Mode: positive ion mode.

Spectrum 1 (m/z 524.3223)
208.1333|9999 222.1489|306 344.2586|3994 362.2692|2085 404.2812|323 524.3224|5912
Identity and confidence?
Best ion formula, uncertain: C28H46NO8+. Estimated probability 0.73. Observed at 2.1 min.

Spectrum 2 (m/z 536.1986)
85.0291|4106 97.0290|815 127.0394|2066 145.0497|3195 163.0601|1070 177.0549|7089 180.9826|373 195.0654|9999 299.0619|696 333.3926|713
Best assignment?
Likely formula C22H30O14 ([M+NH4]+, ion C22H34NO14+). Estimated probability 1.00. Observed at 3.2 min.
Chance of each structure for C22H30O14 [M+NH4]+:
COc1cc(C=CC(=O)O)ccc1OC1OC(COC2OC(CO)C(O)C(O)C2O)C(O)C(O)C1O (in silico) 0.07
COc1cc(C=CC(=O)O)ccc1OC1OC(CO)C(OC2OC(CO)C(O)C(O)C2O)C(O)C1O 0.04
COc1cc(C=CC(=O)O)ccc1OC1OC(CO)C(O)C(O)C1OC1OC(CO)C(O)C(O)C1O (in silico) 0.03
not listed 0.86

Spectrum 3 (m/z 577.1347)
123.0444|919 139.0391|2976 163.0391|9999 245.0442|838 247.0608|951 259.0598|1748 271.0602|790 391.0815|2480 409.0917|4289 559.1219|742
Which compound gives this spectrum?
Likely formula C30H24O12 ([M+H]+, ion C30H25O12+). Likely class: Flavonoids. Estimated probability 0.93. Observed at 3.3 min.

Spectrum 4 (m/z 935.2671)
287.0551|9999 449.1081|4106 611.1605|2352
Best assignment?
Likely formula C39H50O26 ([M+H]+, ion C39H51O26+). Likely class: Flavonoids. Estimated probability 0.94. Observed at 3.5 min.
Chance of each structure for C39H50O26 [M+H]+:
O=c1c(OC2OC(CO)C(O)C(O)C2OC2OC(CO)C(O)C(O)C2O)c(-c2ccc(O)cc2)oc2cc(OC3OC(COC4OC(CO)C(O)C(O)C4O)C(O)C(O)C3O)cc(O)c12 (in silico) 0.10
O=c1c(OC2OC(CO)C(O)C(O)C2OC2OC(CO)C(O)C(O)C2OC2OC(CO)C(O)C(O)C2O)c(-c2ccc(O)cc2)oc2cc(OC3OC(CO)C(O)C(O)C3O)cc(O)c12 0.07
O=c1c(OC2OC(COC3OC(CO)C(O)C(O)C3O)C(O)C(O)C2OC2OC(CO)C(O)C(O)C2O)c(-c2ccc(O)cc2)oc2cc(OC3OC(CO)C(O)C(O)C3O)cc(O)c12 (in silico) 0.06
O=c1c(OC2OC(CO)C(O)C(O)C2OC2OC(CO)C(O)C(O)C2O)c(-c2ccc(O)cc2)oc2cc(OC3OC(CO)C(O)C(O)C3OC3OC(CO)C(O)C(O)C3O)cc(O)c12 0.05
not listed 0.72

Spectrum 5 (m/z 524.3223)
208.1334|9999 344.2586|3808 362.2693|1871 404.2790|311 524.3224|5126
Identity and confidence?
Best ion formula, uncertain: C28H46NO8+. Estimated probability 0.73. Observed at 3.7 min.

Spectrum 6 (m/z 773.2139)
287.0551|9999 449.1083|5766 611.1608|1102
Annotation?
Ion formula C33H41O21+; adduct and structure open. Likely class: Flavonoids. Estimated probability 1.00. Observed at 3.7 min.

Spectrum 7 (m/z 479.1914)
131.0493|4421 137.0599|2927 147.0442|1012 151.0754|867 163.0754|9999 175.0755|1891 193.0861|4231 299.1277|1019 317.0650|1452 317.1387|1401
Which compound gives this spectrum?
Ion formula C24H31O10+; adduct and structure open. Estimated probability 0.97. Observed at 4.0 min.

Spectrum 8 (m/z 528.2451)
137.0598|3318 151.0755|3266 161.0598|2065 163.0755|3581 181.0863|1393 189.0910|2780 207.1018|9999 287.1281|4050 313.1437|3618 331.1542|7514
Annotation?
Likely formula C25H34O11 ([M+NH4]+, ion C25H38NO11+). Estimated probability 1.00. Observed at 4.1 min.

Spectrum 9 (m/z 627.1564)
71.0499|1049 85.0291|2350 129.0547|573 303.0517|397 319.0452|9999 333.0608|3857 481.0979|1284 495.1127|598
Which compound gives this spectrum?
[M+H]+ of C27H30O17: myricetin-3-rutinoside, CC1OC(OCC2OC(Oc3c(-c4cc(O)c(O)c(O)c4)oc4cc(O)cc(O)c4c3=O)C(O)C(O)C2O)C(O)C(O)C1O, or an isomer much like it. Likely class: Flavonoids. Estimated probability 0.92. Observed at 4.2 min.

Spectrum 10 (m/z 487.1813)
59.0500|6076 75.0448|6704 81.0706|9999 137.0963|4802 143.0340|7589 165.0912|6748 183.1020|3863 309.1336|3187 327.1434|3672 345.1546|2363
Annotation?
Best ion formula, uncertain: C22H31O12+. Estimated probability 0.80. Observed at 4.3 min.

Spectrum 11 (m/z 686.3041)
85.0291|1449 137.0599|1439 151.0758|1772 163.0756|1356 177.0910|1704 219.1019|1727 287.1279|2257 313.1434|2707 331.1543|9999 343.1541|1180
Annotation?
Likely formula C32H44O15 ([M+NH4]+, ion C32H48NO15+). Likely class: 2-arylbenzofuran flavonoids. Estimated probability 0.99. Observed at 4.4 min.
Chance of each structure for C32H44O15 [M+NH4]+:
COc1cc(C2Oc3c(OC)cc(CCCO)cc3C2COC2OC(COC3OC(C)C(O)C(O)C3O)C(O)C(O)C2O)ccc1O 0.11
COc1cc(C2Oc3c(OC)cc(CCCOC4OC(CO)C(O)C(O)C4O)cc3C2COC2OC(C)C(O)C(O)C2O)ccc1O 0.05
COc1cc(C2Oc3c(OC)cc(CCCO)cc3C2COC2OC(CO)C(O)C(O)C2O)ccc1OC1OC(C)C(O)C(O)C1O (in silico) 0.05
not listed 0.79

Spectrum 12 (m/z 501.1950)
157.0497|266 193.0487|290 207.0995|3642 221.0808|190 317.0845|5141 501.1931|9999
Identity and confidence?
Likely formula C21H34O12 ([M+Na]+, ion C21H34NaO12+). Estimated probability 0.97. Observed at 4.7 min.
Chance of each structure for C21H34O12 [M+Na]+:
CC(C)(O)C1CC=C(C(=O)OC2OC(COC3OCC(O)C(O)C3O)C(O)C(O)C2O)CC1 0.13
not listed 0.87

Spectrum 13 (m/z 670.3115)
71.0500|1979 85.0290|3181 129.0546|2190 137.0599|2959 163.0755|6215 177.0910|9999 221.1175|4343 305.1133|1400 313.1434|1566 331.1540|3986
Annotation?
Likely formula C32H44O14 ([M+NH4]+, ion C32H48NO14+). Likely class: 2-arylbenzofuran flavonoids. Estimated probability 0.98. Observed at 4.8 min.

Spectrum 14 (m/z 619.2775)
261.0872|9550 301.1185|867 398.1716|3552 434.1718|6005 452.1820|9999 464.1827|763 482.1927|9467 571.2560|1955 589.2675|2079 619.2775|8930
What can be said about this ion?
No annotation. Observed at 5.0 min.

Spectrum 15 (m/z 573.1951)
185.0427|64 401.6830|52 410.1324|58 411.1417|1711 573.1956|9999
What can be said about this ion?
Ion formula C27H34NaO12+; adduct and structure open. Estimated probability 0.90. Observed at 5.0 min.
Chance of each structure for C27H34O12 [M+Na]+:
COc1cc(CC2CC(Cc3cc(O)c(OC)c(OC)c3)C(=O)O2)ccc1OC1OC(CO)C(O)C(O)C1O (in silico) 0.07
weak Hepatoprotective agent-1, COc1ccc(CC2COC(=O)C2C(O)c2ccc(OC3OC(CO)C(O)C(O)C3O)c(OC)c2)cc1OC 0.07
not listed 0.86

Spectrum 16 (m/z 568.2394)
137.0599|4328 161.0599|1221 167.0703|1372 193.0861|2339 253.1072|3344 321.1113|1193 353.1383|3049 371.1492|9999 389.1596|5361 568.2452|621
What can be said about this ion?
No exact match. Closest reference: Styraxlignolide f, COc1ccc(CC2C(=O)OCC2Cc2ccc(OC3OC(CO)C(O)C(O)C3O)c(OC)c2)cc1OC ([M+NH4]+ 552.2439), shifted by +15.9949 (+O). That gives C27H34O12 ([M+NH4]+). Reads as an extra oxygen (hydroxylated or oxidized form). Treat the relationship as a lead only. Observed at 5.0 min.

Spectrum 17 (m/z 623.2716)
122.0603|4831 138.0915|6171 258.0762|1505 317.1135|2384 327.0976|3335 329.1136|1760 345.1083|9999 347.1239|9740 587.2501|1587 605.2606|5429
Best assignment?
Likely formula C32H38N4O9 ([M+H]+, ion C32H39N4O9+). Estimated probability 0.98. Observed at 5.2 min.

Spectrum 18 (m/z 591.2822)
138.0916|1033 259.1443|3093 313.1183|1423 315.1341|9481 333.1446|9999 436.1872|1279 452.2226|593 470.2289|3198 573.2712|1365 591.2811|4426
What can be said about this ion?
Likely formula C32H38N4O7 ([M+H]+, ion C32H39N4O7+). Estimated probability 0.94. Observed at 5.3 min.

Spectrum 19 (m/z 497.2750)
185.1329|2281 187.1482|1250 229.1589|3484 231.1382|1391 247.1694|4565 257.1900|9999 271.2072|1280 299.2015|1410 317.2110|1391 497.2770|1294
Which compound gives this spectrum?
Best ion formula, uncertain: C26H41O9+. Estimated probability 0.68. Observed at 5.5 min.

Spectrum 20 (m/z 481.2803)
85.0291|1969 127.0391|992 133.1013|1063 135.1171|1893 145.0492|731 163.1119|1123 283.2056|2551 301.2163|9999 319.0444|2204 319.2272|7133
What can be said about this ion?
Ion formula C26H41O8+; adduct and structure open. Estimated probability 0.94. Observed at 5.6 min.

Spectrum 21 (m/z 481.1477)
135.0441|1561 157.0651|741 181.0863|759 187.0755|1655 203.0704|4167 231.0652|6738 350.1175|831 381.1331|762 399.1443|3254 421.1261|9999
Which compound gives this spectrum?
Likely formula C24H26O9 ([M+Na]+, ion C24H26NaO9+). Estimated probability 0.96. Observed at 7.5 min.
Chance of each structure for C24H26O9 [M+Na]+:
COc1cc(C(OC(C)=O)C2C(=O)OCC2Cc2ccc3c(c2)OCO3)cc(OC)c1OC (in silico) 0.09
COc1cc(C(OC(C)=O)C2COC(=O)C2Cc2ccc3c(c2)OCO3)cc(OC)c1OC (in silico) 0.03
not listed 0.88

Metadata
Sample origin: Juniperus horizontalis
Acquired on: Orbitrap Fusion
Setting: botanical garden, adult live plants
Material: leaf
Dataset: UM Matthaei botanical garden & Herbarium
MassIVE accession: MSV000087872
